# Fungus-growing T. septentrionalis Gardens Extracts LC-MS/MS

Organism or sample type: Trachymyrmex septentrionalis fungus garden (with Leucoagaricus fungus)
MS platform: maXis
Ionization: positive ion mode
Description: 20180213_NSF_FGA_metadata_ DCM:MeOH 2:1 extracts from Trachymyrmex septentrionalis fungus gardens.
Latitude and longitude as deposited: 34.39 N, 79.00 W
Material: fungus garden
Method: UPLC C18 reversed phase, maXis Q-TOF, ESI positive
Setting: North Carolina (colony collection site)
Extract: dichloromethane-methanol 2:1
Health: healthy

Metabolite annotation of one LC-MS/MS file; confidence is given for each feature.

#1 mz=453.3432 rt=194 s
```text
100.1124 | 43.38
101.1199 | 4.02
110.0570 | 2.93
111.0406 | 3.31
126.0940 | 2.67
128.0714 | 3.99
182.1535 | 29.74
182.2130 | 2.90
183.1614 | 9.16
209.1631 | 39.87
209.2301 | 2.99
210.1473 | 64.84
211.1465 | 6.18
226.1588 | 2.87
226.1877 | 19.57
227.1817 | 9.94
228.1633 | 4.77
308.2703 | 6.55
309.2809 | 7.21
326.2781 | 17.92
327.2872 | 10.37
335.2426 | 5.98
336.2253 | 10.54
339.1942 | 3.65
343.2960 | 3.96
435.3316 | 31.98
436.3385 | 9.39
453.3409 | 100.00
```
Ion formula C24H45N4O4+; adduct and structure open.
Peaks:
- 453.3409 C24H45N4O4+ (precursor)
- 436.3385 C24H44N4O3+•
- 435.3316 C24H43N4O3+
- 343.2960 C19H39N2O3+
- 335.2426 C18H31N4O2+
- 326.2781 C18H36N3O2+
- 309.2809 C20H37O2+
- 308.2703 C18H34N3O+
- 226.1588 C16H20N+
- 210.1473 C10H18N4O+•
- 183.1614 C9H19N4+
- 182.1535 C11H20NO+
- 128.0714 C6H10NO2+
- 100.1124 C6H14N+

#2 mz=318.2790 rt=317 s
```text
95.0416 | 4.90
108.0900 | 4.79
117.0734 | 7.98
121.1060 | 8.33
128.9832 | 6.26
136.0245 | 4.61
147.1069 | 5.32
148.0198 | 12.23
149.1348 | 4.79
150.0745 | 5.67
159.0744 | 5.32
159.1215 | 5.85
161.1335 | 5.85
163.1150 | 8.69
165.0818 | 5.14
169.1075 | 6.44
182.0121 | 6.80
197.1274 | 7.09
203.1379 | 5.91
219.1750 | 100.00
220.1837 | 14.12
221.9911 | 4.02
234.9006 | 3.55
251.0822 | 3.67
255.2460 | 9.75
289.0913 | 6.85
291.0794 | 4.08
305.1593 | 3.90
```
Ion formula C21H36NO+; adduct and structure open.
Peaks:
- 220.1837 C15H24O+•
- 219.1750 C15H23O+
- 161.1335 C12H17+

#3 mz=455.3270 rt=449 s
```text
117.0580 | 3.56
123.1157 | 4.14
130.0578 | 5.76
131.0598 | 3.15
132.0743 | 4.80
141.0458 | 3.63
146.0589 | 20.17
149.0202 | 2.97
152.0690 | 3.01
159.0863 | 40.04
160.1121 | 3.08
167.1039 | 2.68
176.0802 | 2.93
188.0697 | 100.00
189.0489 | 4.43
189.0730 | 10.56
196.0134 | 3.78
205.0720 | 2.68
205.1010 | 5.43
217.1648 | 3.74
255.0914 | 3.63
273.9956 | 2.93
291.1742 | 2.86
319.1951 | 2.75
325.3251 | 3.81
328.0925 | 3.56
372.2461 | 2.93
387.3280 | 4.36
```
C28H43N2O3+; most likely C28H42N2O3 as [M+H]+. No structure assigned. Likely class: Carboxylic acids and derivatives.
Peaks:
- 387.3280 C26H43O2+
- 205.1010 C16H13+
- 188.0697 C11H10NO2+
- 146.0589 C9H8NO+
- 123.1157 C9H15+
